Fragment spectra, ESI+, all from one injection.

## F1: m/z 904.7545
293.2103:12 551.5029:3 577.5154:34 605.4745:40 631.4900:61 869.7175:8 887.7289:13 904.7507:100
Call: Tentative: TG 52:4;O2 (C55H98O8, [M+NH4]+). Sum composition; the individual chains are not resolved. RT 9.1 min.
Fragment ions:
m/z 293.2103 C18H29O3+
m/z 577.5154 C37H69O4+
m/z 605.4745 C37H65O6+
m/z 631.4900 C39H67O6+
m/z 887.7289 C55H99O8+ (NH3 lost)
m/z 904.7507 C55H102NO8+ precursor

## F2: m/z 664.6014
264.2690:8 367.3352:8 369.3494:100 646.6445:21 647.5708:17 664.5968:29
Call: cholesteryl ester; CE 18:3; C45H74O2; [M+NH4]+. RT 9.2 min.
Fragment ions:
m/z 264.2690 C18H34N+
m/z 367.3352 C27H43+
m/z 369.3494 C27H45+
m/z 664.5968 C45H78NO2+ precursor

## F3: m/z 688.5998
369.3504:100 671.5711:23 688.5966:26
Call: Lipid: CE 20:5 (C47H74O2, [M+NH4]+). The chain is known only by its carbons and double bonds. RT 9.2 min.
Fragment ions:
m/z 369.3504 C27H45+
m/z 688.5966 C47H78NO2+ precursor

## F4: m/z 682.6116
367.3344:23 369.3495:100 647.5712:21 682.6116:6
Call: [M+NH4]+ of CE 18:2;O, C45H76O3. Estimated probability 0.96. RT 9.3 min.
Fragment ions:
m/z 367.3344 C27H43+
m/z 369.3495 C27H45+
m/z 682.6116 C45H80NO3+ precursor

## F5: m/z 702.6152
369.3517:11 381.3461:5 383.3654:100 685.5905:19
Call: SE 28:1/20:5, CCC=CCC=CCC=CCC=CCC=CCCCC(=O)OC1CCC2(C)C(=CCC3C2CCC2(C)C(C(C)CCC(C)C(C)C)CCC32)C1 or a close isomer (C48H76O2, [M+NH4]+). Likely class: Steroids and steroid derivatives. Estimated probability 0.94. RT 9.4 min.
Fragment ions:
m/z 369.3517 C27H45+
m/z 383.3654 C28H47+
m/z 685.5905 C48H77O2+ (NH3 lost)
Possible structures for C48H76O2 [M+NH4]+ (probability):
SE 28:1/20:5, CCC=CCC=CCC=CCC=CCC=CCCCC(=O)OC1CCC2(C)C(=CCC3C2CCC2(C)C(C(C)CCC(C)C(C)C)CCC32)C1 (0.27)
not listed (0.73)

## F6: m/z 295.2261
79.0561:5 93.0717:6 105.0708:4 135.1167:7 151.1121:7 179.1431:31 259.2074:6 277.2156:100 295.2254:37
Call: Composition C18H31O3+; not identified further. Estimated probability 1.00. RT 9.5 min.
Fragment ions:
m/z 105.0708 C8H9+
m/z 135.1167 C10H15+
m/z 151.1121 C10H15O+
m/z 179.1431 C12H19O+
m/z 259.2074 C18H27O+ (2 H2O lost)
m/z 277.2156 C18H29O2+ (H2O lost)
m/z 295.2254 C18H31O3+ precursor

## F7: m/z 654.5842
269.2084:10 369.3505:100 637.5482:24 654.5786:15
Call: No confident match or formula. RT 9.5 min.

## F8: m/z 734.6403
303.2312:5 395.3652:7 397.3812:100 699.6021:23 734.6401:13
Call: Likely formula C49H80O3 ([M+NH4]+, ion C49H84NO3+). Likely class: Steroids and steroid derivatives. Estimated probability 0.96. RT 9.6 min.
Fragment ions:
m/z 303.2312 C20H31O2+
m/z 395.3652 C29H47+
m/z 397.3812 C29H49+
m/z 734.6401 C49H84NO3+ precursor
Possible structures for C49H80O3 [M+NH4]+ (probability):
CCCCCC=CCC=CCC=CC=CC(O)CCCC(=O)OC1CCC2(C)C(=CCC3C2CCC2(C)C(C(C)CCC(CC)C(C)C)CCC32)C1 (in silico) (0.06)
CCCCCC(O)C=CC=CCC=CCC=CCCCC(=O)OC1CCC2(C)C(=CCC3C2CCC2(C)C(C(C)CCC(CC)C(C)C)CCC32)C1 (in silico) (0.04)
not listed (0.90)

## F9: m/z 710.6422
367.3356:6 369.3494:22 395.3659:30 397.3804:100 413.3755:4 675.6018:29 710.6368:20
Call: Likely formula C47H80O3 ([M+NH4]+, ion C47H84NO3+). Estimated probability 0.97. RT 9.6 min.
Fragment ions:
m/z 367.3356 C27H43+
m/z 369.3494 C27H45+
m/z 395.3659 C29H47+
m/z 397.3804 C29H49+
m/z 413.3755 C29H49O+
m/z 710.6368 C47H84NO3+ precursor
Possible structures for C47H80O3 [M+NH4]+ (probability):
CCC=CCC=CCC=CCCCCCCCC(=O)OC1(O)CCCC2CCC3C4CCC(C(C)CCC(CC)C(C)C)C4(C)CCC3C21C (0.07)
CCCCCC=CC=CC(O)CCCCCCCC(=O)OC1CCC2(C)C(=CCC3C2CCC2(C)C(C(C)CCC(CC)C(C)C)CCC32)C1 (in silico) (0.06)
CCCCCC(O)C=CC=CCCCCCCCC(=O)OC1CCC2(C)C(=CCC3C2CCC2(C)C(C(C)CCC(CC)C(C)C)CCC32)C1 (in silico) (0.05)
CCCCCC1OC1CC=CCCCCCCCC(=O)OC1CCC2(C)C(=CCC3C2CCC2(C)C(C(C)CCC(CC)C(C)C)CCC32)C1 (in silico) (0.04)
not listed (0.78)

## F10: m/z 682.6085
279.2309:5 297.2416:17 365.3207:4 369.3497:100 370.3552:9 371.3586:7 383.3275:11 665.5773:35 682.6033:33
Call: [M+NH4]+ of CE 18:2;O, C45H76O3. Estimated probability 0.96. RT 9.7 min.
Fragment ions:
m/z 279.2309 C18H31O2+
m/z 297.2416 C18H33O3+
m/z 365.3207 C27H41+
m/z 369.3497 C27H45+

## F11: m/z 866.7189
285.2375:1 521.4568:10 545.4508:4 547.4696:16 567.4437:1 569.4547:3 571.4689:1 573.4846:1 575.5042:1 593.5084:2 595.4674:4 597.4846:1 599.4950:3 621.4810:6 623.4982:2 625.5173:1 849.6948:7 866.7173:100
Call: [M+NH4]+ of TG 52:7, C55H92O6 (rule-based lipid annotation). Only the total of carbons and double bonds is known. RT 9.8 min.
Fragment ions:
m/z 521.4568 C33H61O4+
m/z 547.4696 C35H63O4+
m/z 567.4437 C37H59O4+
m/z 569.4547 C37H61O4+
m/z 571.4689 C37H63O4+
m/z 573.4846 C37H65O4+
m/z 575.5042 C37H67O4+
m/z 597.4846 C39H65O4+
m/z 599.4950 C38H65NO4+•
m/z 625.5173 C41H69O4+
m/z 849.6948 C55H93O6+ (NH3 lost)
m/z 866.7173 C55H96NO6+ precursor

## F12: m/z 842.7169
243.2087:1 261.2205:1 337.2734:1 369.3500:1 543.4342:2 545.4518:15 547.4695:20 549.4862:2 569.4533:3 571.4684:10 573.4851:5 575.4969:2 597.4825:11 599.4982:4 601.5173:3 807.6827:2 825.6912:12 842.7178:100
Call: triacylglycerol; TG 50:5; C53H92O6; [M+NH4]+. RT 9.8 min.
Fragment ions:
m/z 261.2205 C18H29O+
m/z 337.2734 C21H37O3+
m/z 369.3500 C27H45+
m/z 547.4695 C35H63O4+
m/z 549.4862 C35H65O4+
m/z 569.4533 C37H61O4+
m/z 571.4684 C37H63O4+
m/z 573.4851 C37H65O4+
m/z 601.5173 C39H69O4+
m/z 807.6827 C53H91O5+ (H2O + NH3 lost)
m/z 825.6912 C53H93O6+ (NH3 lost)
m/z 842.7178 C53H96NO6+ precursor

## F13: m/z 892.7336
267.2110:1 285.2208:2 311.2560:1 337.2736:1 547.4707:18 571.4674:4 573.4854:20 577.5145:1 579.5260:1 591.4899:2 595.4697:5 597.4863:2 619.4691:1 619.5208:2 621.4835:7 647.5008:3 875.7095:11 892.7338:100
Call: Level 3: TG 54:8 | C57H94O6 | [M+NH4]+. Only the total of carbons and double bonds is known. RT 9.8 min.
Fragment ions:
m/z 267.2110 C20H27+
m/z 285.2208 C20H29O+
m/z 311.2560 C19H35O3+
m/z 337.2736 C21H37O3+
m/z 547.4707 C35H63O4+
m/z 573.4854 C37H65O4+
m/z 595.4697 C39H63O4+
m/z 597.4863 C39H65O4+
m/z 619.4691 C41H63O4+
m/z 619.5208 C38H69NO5+•
m/z 621.4835 C41H65O4+
m/z 647.5008 C43H67O4+
m/z 875.7095 C57H95O6+ (NH3 lost)
m/z 892.7338 C57H98NO6+ precursor

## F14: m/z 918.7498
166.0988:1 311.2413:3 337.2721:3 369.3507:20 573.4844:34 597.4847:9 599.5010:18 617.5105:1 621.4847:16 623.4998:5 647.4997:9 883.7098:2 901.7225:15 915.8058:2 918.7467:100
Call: triacylglycerol; TG 56:9; C59H96O6; [M+NH4]+. RT 9.9 min.
Fragment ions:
m/z 337.2721 C21H37O3+
m/z 369.3507 C27H45+
m/z 573.4844 C37H65O4+
m/z 597.4847 C39H65O4+
m/z 599.5010 C39H67O4+
m/z 617.5105 C39H69O5+
m/z 621.4847 C41H65O4+
m/z 623.4998 C41H67O4+
m/z 647.4997 C43H67O4+
m/z 901.7225 C59H97O6+ (NH3 lost)
m/z 918.7467 C59H100NO6+ precursor

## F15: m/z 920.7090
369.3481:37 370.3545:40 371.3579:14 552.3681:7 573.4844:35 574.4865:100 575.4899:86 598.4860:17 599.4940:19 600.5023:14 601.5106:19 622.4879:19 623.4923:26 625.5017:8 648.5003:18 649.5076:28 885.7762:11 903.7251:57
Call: No annotation. RT 9.9 min.

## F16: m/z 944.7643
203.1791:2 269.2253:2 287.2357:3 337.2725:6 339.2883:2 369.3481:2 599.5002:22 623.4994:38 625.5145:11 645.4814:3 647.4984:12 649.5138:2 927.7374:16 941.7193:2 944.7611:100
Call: Level 3: TG 58:10 | C61H98O6 | [M+NH4]+. Sum composition; the individual chains are not resolved. RT 10.0 min.
Fragment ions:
m/z 203.1791 C15H23+
m/z 269.2253 C20H29+
m/z 287.2357 C20H31O+
m/z 337.2725 C21H37O3+
m/z 339.2883 C21H39O3+
m/z 599.5002 C39H67O4+
m/z 623.4994 C41H67O4+
m/z 625.5145 C41H69O4+
m/z 927.7374 C61H99O6+ (NH3 lost)
m/z 944.7611 C61H102NO6+ precursor

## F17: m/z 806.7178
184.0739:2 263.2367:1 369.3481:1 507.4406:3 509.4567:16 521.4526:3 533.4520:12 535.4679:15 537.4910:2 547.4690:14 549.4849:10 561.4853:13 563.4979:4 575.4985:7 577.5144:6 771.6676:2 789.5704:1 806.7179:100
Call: Lipid: TG 47:2 (C50H92O6, [M+NH4]+). Sum composition; the individual chains are not resolved. RT 10.1 min.
Fragment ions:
m/z 263.2367 C18H31O+
m/z 507.4406 C32H59O4+
m/z 509.4567 C32H61O4+
m/z 521.4526 C33H61O4+
m/z 537.4910 C34H65O4+
m/z 547.4690 C35H63O4+
m/z 549.4849 C35H65O4+
m/z 561.4853 C36H65O4+
m/z 806.7179 C50H96NO6+ precursor

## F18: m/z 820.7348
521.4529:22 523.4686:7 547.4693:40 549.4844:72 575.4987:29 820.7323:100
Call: triacylglycerol; TG 48:2; C51H94O6; [M+NH4]+. RT 10.1 min.
Fragment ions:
m/z 521.4529 C33H61O4+
m/z 523.4686 C33H63O4+
m/z 547.4693 C35H63O4+
m/z 549.4844 C35H65O4+
m/z 820.7323 C51H98NO6+ precursor

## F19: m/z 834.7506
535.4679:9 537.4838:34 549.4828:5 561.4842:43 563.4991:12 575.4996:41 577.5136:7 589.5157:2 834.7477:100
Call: triacylglycerol; TG 49:2; C52H96O6; [M+NH4]+. RT 10.3 min.
Fragment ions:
m/z 537.4838 C34H65O4+
m/z 561.4842 C36H65O4+
m/z 575.4996 C37H67O4+
m/z 589.5157 C38H69O4+
m/z 834.7477 C52H100NO6+ precursor

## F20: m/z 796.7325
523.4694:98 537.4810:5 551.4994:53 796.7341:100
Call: Lipid: TG 46:0 (C49H94O6, [M+NH4]+). Only the total of carbons and double bonds is known. RT 10.3 min.
Fragment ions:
m/z 523.4694 C33H63O4+
m/z 551.4994 C35H67O4+
m/z 796.7341 C49H98NO6+ precursor

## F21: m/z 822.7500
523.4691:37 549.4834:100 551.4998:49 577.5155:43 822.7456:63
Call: Lipid: TG 48:1 (C51H96O6, [M+NH4]+). Only the total of carbons and double bonds is known. RT 10.4 min.
Fragment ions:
m/z 523.4691 C33H63O4+
m/z 551.4998 C35H67O4+
m/z 577.5155 C37H69O4+
m/z 822.7456 C51H100NO6+ precursor

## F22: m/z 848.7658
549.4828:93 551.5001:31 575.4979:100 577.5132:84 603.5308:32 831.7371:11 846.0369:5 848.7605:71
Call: Lipid: TG 50:2 (C53H98O6, [M+NH4]+). Only the total of carbons and double bonds is known. RT 10.4 min.
Fragment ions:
m/z 551.5001 C35H67O4+
m/z 603.5308 C39H71O4+
m/z 848.7605 C53H102NO6+ precursor

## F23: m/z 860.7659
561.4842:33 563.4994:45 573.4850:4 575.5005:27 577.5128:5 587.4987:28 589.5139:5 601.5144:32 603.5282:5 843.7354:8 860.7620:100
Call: Lipid: TG 51:3 (C54H98O6, [M+NH4]+). RT 10.4 min.
Fragment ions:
m/z 561.4842 C36H65O4+
m/z 563.4994 C36H67O4+
m/z 573.4850 C37H65O4+
m/z 575.5005 C37H67O4+
m/z 860.7620 C54H102NO6+ precursor

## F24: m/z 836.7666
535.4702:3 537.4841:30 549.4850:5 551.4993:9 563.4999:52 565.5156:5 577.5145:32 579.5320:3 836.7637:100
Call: triacylglycerol; TG 49:1; C52H98O6; [M+NH4]+. Only the total of carbons and double bonds is known. RT 10.5 min.
Fragment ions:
m/z 535.4702 C34H63O4+
m/z 537.4841 C34H65O4+
m/z 549.4850 C35H65O4+
m/z 563.4999 C36H67O4+
m/z 565.5156 C36H69O4+
m/z 579.5320 C37H71O4+
m/z 836.7637 C52H102NO6+ precursor

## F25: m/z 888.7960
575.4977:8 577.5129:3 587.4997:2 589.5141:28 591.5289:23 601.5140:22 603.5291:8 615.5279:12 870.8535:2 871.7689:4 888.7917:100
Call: [M+NH4]+ of TG 53:3, C56H102O6 (rule-based lipid annotation). Only the total of carbons and double bonds is known. RT 10.6 min.
Fragment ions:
m/z 587.4997 C38H67O4+
m/z 871.7689 C56H103O6+ (NH3 lost)
m/z 888.7917 C56H106NO6+ precursor

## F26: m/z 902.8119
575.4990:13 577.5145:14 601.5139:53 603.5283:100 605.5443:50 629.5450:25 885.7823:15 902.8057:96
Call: Lipid: TG 54:3 (C57H104O6, [M+NH4]+). Sum composition; the individual chains are not resolved. RT 10.7 min.

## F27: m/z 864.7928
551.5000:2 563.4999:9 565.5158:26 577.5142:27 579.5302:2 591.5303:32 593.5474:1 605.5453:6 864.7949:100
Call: Level 3: TG 51:1 | C54H102O6 | [M+NH4]+. Only the total of carbons and double bonds is known. RT 10.8 min.
Fragment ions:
m/z 551.5000 C35H67O4+
m/z 563.4999 C36H67O4+
m/z 565.5158 C36H69O4+
m/z 591.5303 C38H71O4+
m/z 593.5474 C38H73O4+
m/z 864.7949 C54H106NO6+ precursor

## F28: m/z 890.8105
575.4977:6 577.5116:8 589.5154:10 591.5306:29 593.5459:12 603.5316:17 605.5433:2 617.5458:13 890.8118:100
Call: Level 3: TG 53:2 | C56H104O6 | [M+NH4]+. Sum composition; the individual chains are not resolved. RT 10.8 min.
Fragment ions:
m/z 589.5154 C38H69O4+
m/z 591.5306 C38H71O4+
m/z 603.5316 C39H71O4+
m/z 617.5458 C40H73O4+
m/z 890.8118 C56H108NO6+ precursor

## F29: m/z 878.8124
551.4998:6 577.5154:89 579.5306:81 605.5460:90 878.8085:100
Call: Level 3: TG 52:1 | C55H104O6 | [M+NH4]+. RT 10.9 min.
Fragment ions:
m/z 551.4998 C35H67O4+
m/z 577.5154 C37H69O4+
m/z 579.5306 C37H71O4+
m/z 605.5460 C39H73O4+
m/z 878.8085 C55H108NO6+ precursor

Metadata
Species: Rattus norvegicus
Study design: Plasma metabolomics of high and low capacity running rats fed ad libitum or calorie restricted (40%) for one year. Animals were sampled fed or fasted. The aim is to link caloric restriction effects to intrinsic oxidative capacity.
Time: 52 weeks of diet
Genotype: low capacity runner
Feeding state: Fast
Treatment: ad libitum feeding
Method: reversed phase LC-QTOF
Material: plasma
Dataset: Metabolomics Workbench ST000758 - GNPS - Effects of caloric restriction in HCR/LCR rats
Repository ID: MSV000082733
